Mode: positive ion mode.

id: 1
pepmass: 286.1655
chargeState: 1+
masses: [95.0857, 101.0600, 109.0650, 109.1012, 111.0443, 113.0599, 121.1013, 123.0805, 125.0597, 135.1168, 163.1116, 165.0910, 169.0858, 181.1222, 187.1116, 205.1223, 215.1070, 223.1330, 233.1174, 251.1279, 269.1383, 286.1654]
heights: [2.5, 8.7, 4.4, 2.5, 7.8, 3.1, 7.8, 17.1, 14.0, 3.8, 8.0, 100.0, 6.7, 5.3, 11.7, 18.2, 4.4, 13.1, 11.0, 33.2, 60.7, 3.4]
ann: [null, "C5H9O2+", "C7H9O+", null, "C6H7O2+", null, "C9H13+", null, "C7H9O2+", null, "C11H15O+", "C10H13O2+", "C9H13O3+", "C11H17O2+", "C13H15O+", "C13H17O2+", "C14H15O2+", "C13H19O3+", "C14H17O3+", "C14H19O4+", "C14H21O5+", "C14H24NO5+ precursor"]
Likely formula C14H20O5 ([M+NH4]+, ion C14H24NO5+). Observed at 4.1 min.

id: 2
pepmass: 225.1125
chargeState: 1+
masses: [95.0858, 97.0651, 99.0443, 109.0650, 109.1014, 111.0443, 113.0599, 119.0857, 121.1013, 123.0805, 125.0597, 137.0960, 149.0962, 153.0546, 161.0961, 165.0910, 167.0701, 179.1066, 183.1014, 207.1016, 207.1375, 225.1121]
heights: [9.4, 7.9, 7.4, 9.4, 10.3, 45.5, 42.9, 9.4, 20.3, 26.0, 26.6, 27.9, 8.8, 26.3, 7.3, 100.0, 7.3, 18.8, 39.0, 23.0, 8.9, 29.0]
ann: ["C7H11+", "C6H9O+", "C5H7O2+", "C7H9O+", "C8H13+", "C6H7O2+", "C6H9O2+", "C9H11+", "C9H13+", null, "C7H9O2+", "C9H13O+", "C10H13O+", "C8H9O3+", "C11H13O+", "C10H13O2+", "C9H11O3+", "C11H15O2+", "C10H15O3+", "C12H15O3+", null, "C12H17O4+ precursor"]
The ion is C12H17O4+. Observed at 4.0 min.

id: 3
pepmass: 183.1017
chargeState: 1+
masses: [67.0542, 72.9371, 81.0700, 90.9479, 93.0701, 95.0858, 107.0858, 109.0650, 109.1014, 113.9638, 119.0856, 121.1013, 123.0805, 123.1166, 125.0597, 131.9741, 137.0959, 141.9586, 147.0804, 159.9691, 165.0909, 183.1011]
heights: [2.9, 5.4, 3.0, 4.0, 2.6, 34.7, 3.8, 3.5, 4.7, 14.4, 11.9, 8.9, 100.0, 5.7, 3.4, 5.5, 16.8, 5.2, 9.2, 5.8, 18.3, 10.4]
ann: [null, null, null, null, null, "C7H11+", null, null, "C8H13+", null, "C9H11+", "C9H13+", null, null, null, null, "C9H13O+", null, "C10H11O+", null, "C10H13O2+", "C10H15O3+ precursor"]
The ion is C10H15O3+. Observed at 4.2 min.

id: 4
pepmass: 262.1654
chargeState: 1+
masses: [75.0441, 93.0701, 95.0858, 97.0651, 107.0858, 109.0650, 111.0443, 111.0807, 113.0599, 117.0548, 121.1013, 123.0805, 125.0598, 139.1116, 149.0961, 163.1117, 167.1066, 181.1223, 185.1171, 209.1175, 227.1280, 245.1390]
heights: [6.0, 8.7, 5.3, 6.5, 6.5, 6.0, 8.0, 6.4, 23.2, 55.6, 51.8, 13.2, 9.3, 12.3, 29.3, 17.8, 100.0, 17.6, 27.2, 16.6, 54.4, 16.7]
ann: ["C3H7O2+", "C7H9+", "C7H11+", "C6H9O+", "C8H11+", "C7H9O+", "C6H7O2+", "C7H11O+", "C6H9O2+", "C5H9O3+", "C9H13+", null, "C7H9O2+", "C9H15O+", "C10H13O+", "C11H15O+", "C10H15O2+", "C11H17O2+", "C10H17O3+", "C12H17O3+", "C12H19O4+", "C12H21O5+"]
Likely formula C12H20O5 ([M+NH4]+, ion C12H24NO5+). Observed at 4.0 min.

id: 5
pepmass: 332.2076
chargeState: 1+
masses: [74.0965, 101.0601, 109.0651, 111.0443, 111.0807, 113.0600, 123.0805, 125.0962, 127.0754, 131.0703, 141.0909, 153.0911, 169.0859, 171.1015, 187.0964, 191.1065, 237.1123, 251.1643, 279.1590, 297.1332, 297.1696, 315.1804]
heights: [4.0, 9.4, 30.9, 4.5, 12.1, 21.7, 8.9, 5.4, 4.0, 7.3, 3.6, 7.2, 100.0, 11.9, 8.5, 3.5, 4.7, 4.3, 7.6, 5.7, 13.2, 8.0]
ann: [null, "C5H9O2+", "C7H9O+", "C6H7O2+", "C7H11O+", "C6H9O2+", null, "C8H13O+", null, "C6H11O3+", null, "C9H13O2+", "C9H13O3+", "C9H15O3+", "C9H15O4+", null, "C13H17O4+", "C15H23O3+", "C16H23O4+", null, "C16H25O5+", "C16H27O6+"]
Likely formula C16H26O6 ([M+NH4]+, ion C16H30NO6+). Observed at 4.1 min.

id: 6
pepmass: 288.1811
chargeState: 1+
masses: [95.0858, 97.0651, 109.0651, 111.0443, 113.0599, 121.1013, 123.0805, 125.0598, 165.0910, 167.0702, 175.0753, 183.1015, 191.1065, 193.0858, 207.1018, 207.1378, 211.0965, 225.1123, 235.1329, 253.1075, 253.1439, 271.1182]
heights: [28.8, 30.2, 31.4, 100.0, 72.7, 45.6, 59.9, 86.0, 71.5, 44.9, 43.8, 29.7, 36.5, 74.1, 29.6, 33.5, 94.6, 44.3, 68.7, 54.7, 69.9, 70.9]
ann: ["C7H11+", "C6H9O+", "C7H9O+", "C6H7O2+", "C6H9O2+", "C9H13+", null, "C7H9O2+", null, null, "C11H11O2+", "C10H15O3+", "C12H15O2+", "C11H13O3+", "C12H15O3+", "C13H19O2+", "C11H15O4+", "C12H17O4+", "C14H19O3+", null, "C14H21O4+", null]
Likely formula C14H22O5 ([M+NH4]+, ion C14H26NO5+). Observed at 4.2 min.

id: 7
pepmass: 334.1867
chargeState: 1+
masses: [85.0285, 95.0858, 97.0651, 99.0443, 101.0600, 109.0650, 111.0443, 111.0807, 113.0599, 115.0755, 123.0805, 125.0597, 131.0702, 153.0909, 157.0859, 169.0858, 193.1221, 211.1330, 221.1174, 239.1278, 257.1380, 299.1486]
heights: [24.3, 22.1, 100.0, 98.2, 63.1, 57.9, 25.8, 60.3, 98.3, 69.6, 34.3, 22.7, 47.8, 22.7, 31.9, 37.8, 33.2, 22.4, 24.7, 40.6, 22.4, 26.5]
ann: ["C4H5O2+", "C7H11+", "C6H9O+", "C5H7O2+", "C5H9O2+", "C7H9O+", "C6H7O2+", "C7H11O+", "C6H9O2+", "C6H11O2+", null, "C7H9O2+", "C6H11O3+", "C9H13O2+", "C8H13O3+", "C9H13O3+", "C12H17O2+", "C12H19O3+", "C13H17O3+", "C13H19O4+", "C13H21O5+", "C15H23O6+"]
Likely formula C15H24O7 ([M+NH4]+, ion C15H28NO7+). Observed at 4.3 min.

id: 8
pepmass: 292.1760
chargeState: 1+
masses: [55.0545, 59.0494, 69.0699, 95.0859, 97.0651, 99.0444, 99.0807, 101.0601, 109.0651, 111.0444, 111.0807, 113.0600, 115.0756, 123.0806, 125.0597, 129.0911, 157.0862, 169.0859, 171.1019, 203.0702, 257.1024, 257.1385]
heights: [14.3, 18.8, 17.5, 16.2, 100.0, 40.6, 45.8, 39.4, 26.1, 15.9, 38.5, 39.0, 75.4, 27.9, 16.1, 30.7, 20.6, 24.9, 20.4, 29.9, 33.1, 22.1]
ann: ["C4H7+", "C3H7O+", "C5H9+", "C7H11+", "C6H9O+", "C5H7O2+", "C6H11O+", "C5H9O2+", "C7H9O+", "C6H7O2+", "C7H11O+", "C6H9O2+", "C6H11O2+", null, "C7H9O2+", "C7H13O2+", "C8H13O3+", null, "C9H15O3+", null, null, "C13H21O5+"]
Likely formula C13H22O6 ([M+NH4]+, ion C13H26NO6+). Observed at 4.1 min.

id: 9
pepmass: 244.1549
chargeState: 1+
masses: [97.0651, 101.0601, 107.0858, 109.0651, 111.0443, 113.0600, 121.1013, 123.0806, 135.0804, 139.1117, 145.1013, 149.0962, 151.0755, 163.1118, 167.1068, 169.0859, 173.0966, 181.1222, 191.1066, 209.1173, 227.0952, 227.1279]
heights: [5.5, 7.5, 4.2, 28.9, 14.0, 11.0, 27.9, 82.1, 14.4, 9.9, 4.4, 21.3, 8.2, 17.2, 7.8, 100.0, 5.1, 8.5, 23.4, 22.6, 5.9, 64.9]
ann: ["C6H9O+", "C5H9O2+", "C8H11+", "C7H9O+", "C6H7O2+", "C6H9O2+", "C9H13+", null, "C9H11O+", "C9H15O+", "C11H13+", "C10H13O+", "C9H11O2+", "C11H15O+", "C10H15O2+", "C9H13O3+", "C12H13O+", "C11H17O2+", "C12H15O2+", "C12H17O3+", null, "C12H19O4+"]
The ion is C12H22NO4+. Observed at 4.1 min.

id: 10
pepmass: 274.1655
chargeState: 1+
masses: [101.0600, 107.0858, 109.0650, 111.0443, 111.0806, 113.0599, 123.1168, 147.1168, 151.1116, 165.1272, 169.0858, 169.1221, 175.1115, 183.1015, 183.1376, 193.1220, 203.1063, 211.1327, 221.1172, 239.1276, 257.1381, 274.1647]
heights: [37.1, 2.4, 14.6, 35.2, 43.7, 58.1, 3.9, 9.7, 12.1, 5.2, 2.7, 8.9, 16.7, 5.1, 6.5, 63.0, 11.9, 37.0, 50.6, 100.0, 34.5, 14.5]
ann: ["C5H9O2+", null, "C7H9O+", "C6H7O2+", "C7H11O+", "C6H9O2+", null, "C11H15+", "C10H15O+", "C11H17O+", null, "C10H17O2+", "C12H15O+", "C10H15O3+", "C11H19O2+", "C12H17O2+", "C13H15O2+", "C12H19O3+", "C13H17O3+", "C13H19O4+", "C13H21O5+", "C13H24NO5+ precursor"]
The ion is C13H24NO5+. Observed at 4.1 min.

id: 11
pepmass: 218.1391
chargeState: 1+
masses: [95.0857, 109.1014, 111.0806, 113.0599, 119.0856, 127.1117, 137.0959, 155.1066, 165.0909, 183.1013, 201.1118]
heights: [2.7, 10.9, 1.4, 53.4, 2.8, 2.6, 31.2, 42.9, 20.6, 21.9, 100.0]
ann: [null, "C8H13+", null, "C6H9O2+", null, null, "C9H13O+", "C9H15O2+", "C10H13O2+", "C10H15O3+", "C10H17O4+"]
The ion is C10H20NO4+. Observed at 4.0 min.

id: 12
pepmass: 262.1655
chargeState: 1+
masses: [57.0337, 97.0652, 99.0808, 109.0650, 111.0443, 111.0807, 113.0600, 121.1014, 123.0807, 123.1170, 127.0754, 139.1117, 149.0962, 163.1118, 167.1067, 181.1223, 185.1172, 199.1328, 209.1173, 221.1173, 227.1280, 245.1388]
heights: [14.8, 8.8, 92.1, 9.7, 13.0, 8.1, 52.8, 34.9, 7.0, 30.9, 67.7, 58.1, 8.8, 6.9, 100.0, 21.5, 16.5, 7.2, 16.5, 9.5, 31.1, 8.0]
ann: ["C3H5O+", "C6H9O+", "C6H11O+", "C7H9O+", "C6H7O2+", "C7H11O+", "C6H9O2+", "C9H13+", null, "C9H15+", "C7H11O2+", "C9H15O+", "C10H13O+", "C11H15O+", "C10H15O2+", "C11H17O2+", "C10H17O3+", "C11H19O3+", "C12H17O3+", null, "C12H19O4+", "C12H21O5+"]
Likely formula C12H20O5 ([M+NH4]+, ion C12H24NO5+). Observed at 4.2 min.

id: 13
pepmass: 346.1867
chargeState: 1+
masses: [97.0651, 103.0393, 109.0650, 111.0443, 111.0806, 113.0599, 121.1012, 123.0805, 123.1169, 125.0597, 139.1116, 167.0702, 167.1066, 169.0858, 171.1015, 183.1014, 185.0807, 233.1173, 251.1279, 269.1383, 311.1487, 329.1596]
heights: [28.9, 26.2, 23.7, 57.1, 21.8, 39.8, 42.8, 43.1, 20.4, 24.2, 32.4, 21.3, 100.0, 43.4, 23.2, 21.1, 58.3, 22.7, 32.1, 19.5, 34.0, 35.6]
ann: ["C6H9O+", "C4H7O3+", "C7H9O+", "C6H7O2+", "C7H11O+", "C6H9O2+", "C9H13+", null, "C9H15+", "C7H9O2+", "C9H15O+", "C9H11O3+", "C10H15O2+", "C9H13O3+", "C9H15O3+", "C10H15O3+", "C9H13O4+", "C14H17O3+", "C14H19O4+", "C14H21O5+", "C16H23O6+", "C16H25O7+"]
The ion is C16H28NO7+. Observed at 4.2 min.

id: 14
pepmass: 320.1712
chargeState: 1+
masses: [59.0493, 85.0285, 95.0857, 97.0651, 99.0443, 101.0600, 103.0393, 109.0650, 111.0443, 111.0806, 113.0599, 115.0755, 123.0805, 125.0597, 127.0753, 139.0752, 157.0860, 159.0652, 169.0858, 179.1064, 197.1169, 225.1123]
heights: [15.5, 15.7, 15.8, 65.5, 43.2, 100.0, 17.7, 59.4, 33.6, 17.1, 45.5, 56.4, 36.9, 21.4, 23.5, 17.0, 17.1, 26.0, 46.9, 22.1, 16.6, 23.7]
ann: ["C3H7O+", "C4H5O2+", "C7H11+", "C6H9O+", "C5H7O2+", "C5H9O2+", "C4H7O3+", "C7H9O+", "C6H7O2+", "C7H11O+", "C6H9O2+", "C6H11O2+", null, "C7H9O2+", "C7H11O2+", "C8H11O2+", "C8H13O3+", "C7H11O4+", "C9H13O3+", "C11H15O2+", "C11H17O3+", "C12H17O4+"]
Likely formula C14H22O7 ([M+NH4]+, ion C14H26NO7+). Observed at 4.0 min.

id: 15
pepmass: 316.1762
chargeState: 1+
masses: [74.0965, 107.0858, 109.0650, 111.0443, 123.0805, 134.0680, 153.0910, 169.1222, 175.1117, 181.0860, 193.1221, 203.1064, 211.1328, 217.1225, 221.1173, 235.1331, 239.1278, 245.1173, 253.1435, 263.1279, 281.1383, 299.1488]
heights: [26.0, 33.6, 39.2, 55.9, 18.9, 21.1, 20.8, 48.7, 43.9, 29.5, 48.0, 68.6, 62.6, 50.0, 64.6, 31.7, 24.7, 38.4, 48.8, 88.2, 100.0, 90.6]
ann: [null, "C8H11+", "C7H9O+", "C6H7O2+", null, null, "C9H13O2+", "C10H17O2+", "C12H15O+", "C10H13O3+", "C12H17O2+", "C13H15O2+", "C12H19O3+", "C14H17O2+", "C13H17O3+", "C14H19O3+", "C13H19O4+", "C15H17O3+", "C14H21O4+", "C15H19O4+", "C15H21O5+", "C15H23O6+"]
The ion is C15H26NO6+. Observed at 4.1 min.

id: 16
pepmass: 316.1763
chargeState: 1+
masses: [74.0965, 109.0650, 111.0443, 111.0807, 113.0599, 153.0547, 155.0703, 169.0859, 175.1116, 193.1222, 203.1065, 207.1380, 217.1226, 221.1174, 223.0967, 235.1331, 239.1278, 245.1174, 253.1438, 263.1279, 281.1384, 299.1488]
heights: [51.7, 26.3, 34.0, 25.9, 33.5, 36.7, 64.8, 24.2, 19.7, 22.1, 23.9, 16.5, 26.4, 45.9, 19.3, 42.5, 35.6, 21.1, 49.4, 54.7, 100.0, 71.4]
ann: [null, "C7H9O+", "C6H7O2+", "C7H11O+", "C6H9O2+", "C8H9O3+", "C8H11O3+", "C9H13O3+", "C12H15O+", "C12H17O2+", "C13H15O2+", "C13H19O2+", "C14H17O2+", "C13H17O3+", "C12H15O4+", "C14H19O3+", "C13H19O4+", "C15H17O3+", "C14H21O4+", "C15H19O4+", "C15H21O5+", "C15H23O6+"]
The ion is C15H26NO6+. Observed at 4.2 min.

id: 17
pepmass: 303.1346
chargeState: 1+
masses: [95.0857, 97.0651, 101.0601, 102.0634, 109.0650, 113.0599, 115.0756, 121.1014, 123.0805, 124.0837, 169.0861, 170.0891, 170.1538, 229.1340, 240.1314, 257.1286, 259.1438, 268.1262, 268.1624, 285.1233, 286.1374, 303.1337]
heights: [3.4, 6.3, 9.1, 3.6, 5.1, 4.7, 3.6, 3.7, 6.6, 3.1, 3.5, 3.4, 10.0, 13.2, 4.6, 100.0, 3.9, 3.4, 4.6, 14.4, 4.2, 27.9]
ann: [null, "C6H9O+", "C5H9O2+", null, "C7H9O+", "C6H9O2+", null, null, null, null, null, null, null, "C14H17N2O+", null, "C15H17N2O2+", null, null, null, "C16H17N2O3+", null, "C16H19N2O4+ precursor"]
Tentative composition C16H19N2O4+. Another ion of the same compound would help confirm this. Observed at 4.2 min.

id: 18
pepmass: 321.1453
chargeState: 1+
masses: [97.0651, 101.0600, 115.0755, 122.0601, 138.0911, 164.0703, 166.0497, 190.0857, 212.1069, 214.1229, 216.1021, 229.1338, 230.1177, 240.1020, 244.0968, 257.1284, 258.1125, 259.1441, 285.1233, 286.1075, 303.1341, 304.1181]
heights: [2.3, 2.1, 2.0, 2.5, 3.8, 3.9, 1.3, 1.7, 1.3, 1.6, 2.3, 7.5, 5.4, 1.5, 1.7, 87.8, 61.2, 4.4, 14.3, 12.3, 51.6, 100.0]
ann: [null, null, null, null, null, null, null, null, null, null, null, "C14H17N2O+", "C14H16NO2+", null, null, "C15H17N2O2+", "C15H16NO3+", "C15H19N2O2+", "C16H17N2O3+", "C16H16NO4+", "C16H19N2O4+", "C16H18NO5+"]
The ion is C16H21N2O5+. Observed at 4.1 min.

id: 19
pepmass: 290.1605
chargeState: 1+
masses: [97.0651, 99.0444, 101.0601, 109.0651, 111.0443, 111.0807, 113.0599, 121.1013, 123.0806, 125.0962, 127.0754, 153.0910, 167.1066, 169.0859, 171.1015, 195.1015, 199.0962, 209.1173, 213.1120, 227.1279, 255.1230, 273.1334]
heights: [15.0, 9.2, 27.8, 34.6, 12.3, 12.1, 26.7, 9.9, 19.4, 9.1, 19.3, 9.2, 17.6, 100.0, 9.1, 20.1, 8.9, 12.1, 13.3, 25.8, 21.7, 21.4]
ann: ["C6H9O+", "C5H7O2+", "C5H9O2+", "C7H9O+", "C6H7O2+", "C7H11O+", "C6H9O2+", "C9H13+", null, "C8H13O+", "C7H11O2+", "C9H13O2+", "C10H15O2+", "C9H13O3+", "C9H15O3+", "C11H15O3+", "C10H15O4+", "C12H17O3+", "C11H17O4+", "C12H19O4+", "C13H19O5+", "C13H21O6+"]
The ion is C13H24NO6+. Observed at 4.1 min.

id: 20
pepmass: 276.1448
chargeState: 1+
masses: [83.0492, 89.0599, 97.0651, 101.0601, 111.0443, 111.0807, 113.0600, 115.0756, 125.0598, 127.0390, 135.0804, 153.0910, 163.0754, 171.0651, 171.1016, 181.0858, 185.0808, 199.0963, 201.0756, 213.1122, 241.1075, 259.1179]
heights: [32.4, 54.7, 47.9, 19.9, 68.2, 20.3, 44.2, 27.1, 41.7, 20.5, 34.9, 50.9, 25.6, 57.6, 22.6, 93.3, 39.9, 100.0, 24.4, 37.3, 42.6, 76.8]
ann: ["C5H7O+", "C4H9O2+", "C6H9O+", "C5H9O2+", "C6H7O2+", "C7H11O+", "C6H9O2+", "C6H11O2+", "C7H9O2+", "C6H7O3+", "C9H11O+", "C9H13O2+", "C10H11O2+", "C8H11O4+", "C9H15O3+", "C10H13O3+", "C9H13O4+", "C10H15O4+", "C9H13O5+", "C11H17O4+", "C12H17O5+", "C12H19O6+"]
The ion is C12H22NO6+. Observed at 4.0 min.

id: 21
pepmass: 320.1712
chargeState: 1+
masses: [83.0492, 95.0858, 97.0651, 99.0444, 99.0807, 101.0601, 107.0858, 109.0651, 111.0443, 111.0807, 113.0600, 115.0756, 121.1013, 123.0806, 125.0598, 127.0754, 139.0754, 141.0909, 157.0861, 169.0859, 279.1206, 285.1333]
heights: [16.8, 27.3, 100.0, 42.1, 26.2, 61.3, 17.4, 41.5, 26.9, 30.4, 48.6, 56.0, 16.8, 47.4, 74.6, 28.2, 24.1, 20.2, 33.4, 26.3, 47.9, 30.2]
ann: ["C5H7O+", "C7H11+", "C6H9O+", "C5H7O2+", "C6H11O+", "C5H9O2+", "C8H11+", "C7H9O+", "C6H7O2+", "C7H11O+", "C6H9O2+", "C6H11O2+", "C9H13+", null, "C7H9O2+", "C7H11O2+", "C8H11O2+", "C8H13O2+", "C8H13O3+", "C9H13O3+", null, "C14H21O6+"]
Likely formula C14H22O7 ([M+NH4]+, ion C14H26NO7+). Observed at 4.2 min.

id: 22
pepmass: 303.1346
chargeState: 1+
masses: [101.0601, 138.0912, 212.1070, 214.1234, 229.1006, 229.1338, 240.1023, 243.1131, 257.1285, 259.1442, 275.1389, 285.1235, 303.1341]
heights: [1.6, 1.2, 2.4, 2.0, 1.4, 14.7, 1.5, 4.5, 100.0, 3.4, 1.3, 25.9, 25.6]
ann: [null, null, null, null, null, "C14H17N2O+", null, "C14H15N2O2+", "C15H17N2O2+", null, null, "C16H17N2O3+", "C16H19N2O4+ precursor"]
The ion is C16H19N2O4+. Observed at 4.1 min.

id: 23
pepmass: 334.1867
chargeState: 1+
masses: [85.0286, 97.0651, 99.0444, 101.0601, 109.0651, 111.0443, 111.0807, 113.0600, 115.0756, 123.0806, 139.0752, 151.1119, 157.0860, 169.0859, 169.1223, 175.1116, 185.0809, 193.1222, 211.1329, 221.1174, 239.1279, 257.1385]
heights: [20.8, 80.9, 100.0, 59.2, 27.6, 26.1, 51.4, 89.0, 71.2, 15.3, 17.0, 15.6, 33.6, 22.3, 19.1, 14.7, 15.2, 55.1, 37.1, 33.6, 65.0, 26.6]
ann: ["C4H5O2+", "C6H9O+", "C5H7O2+", "C5H9O2+", "C7H9O+", "C6H7O2+", "C7H11O+", "C6H9O2+", "C6H11O2+", null, "C8H11O2+", "C10H15O+", "C8H13O3+", "C9H13O3+", "C10H17O2+", "C12H15O+", "C9H13O4+", "C12H17O2+", "C12H19O3+", "C13H17O3+", "C13H19O4+", "C13H21O5+"]
Likely formula C15H24O7 ([M+NH4]+, ion C15H28NO7+). Observed at 4.1 min.

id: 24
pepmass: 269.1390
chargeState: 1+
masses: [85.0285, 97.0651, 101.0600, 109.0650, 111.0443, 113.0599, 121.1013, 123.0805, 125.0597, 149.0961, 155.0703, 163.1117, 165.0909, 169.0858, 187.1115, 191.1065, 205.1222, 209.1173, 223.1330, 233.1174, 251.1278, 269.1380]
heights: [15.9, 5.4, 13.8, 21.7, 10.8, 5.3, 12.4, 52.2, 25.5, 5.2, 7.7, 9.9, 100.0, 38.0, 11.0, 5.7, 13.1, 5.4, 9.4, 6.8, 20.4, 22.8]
ann: ["C4H5O2+", "C6H9O+", "C5H9O2+", "C7H9O+", "C6H7O2+", "C6H9O2+", "C9H13+", null, "C7H9O2+", "C10H13O+", "C8H11O3+", "C11H15O+", "C10H13O2+", "C9H13O3+", "C13H15O+", "C12H15O2+", "C13H17O2+", "C12H17O3+", "C13H19O3+", "C14H17O3+", "C14H19O4+", "C14H21O5+ precursor"]
The ion is C14H21O5+. Observed at 4.1 min.

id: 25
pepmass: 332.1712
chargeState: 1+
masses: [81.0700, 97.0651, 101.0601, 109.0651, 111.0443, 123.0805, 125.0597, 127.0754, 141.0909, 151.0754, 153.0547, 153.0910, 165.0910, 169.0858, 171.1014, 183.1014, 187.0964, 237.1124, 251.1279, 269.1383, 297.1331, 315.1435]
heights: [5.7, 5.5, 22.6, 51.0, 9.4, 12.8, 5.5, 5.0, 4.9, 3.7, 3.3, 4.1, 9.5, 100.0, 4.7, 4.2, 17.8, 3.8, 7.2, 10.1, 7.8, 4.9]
ann: ["C6H9+", "C6H9O+", "C5H9O2+", "C7H9O+", "C6H7O2+", null, "C7H9O2+", "C7H11O2+", "C8H13O2+", null, null, "C9H13O2+", "C10H13O2+", "C9H13O3+", "C9H15O3+", "C10H15O3+", "C9H15O4+", null, "C14H19O4+", "C14H21O5+", "C15H21O6+", "C15H23O7+"]
Likely formula C15H22O7 ([M+NH4]+, ion C15H26NO7+). Observed at 4.0 min.

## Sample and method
Species named by the depositors: Cyanobacteria
MS platform: Q Exactive
Preparation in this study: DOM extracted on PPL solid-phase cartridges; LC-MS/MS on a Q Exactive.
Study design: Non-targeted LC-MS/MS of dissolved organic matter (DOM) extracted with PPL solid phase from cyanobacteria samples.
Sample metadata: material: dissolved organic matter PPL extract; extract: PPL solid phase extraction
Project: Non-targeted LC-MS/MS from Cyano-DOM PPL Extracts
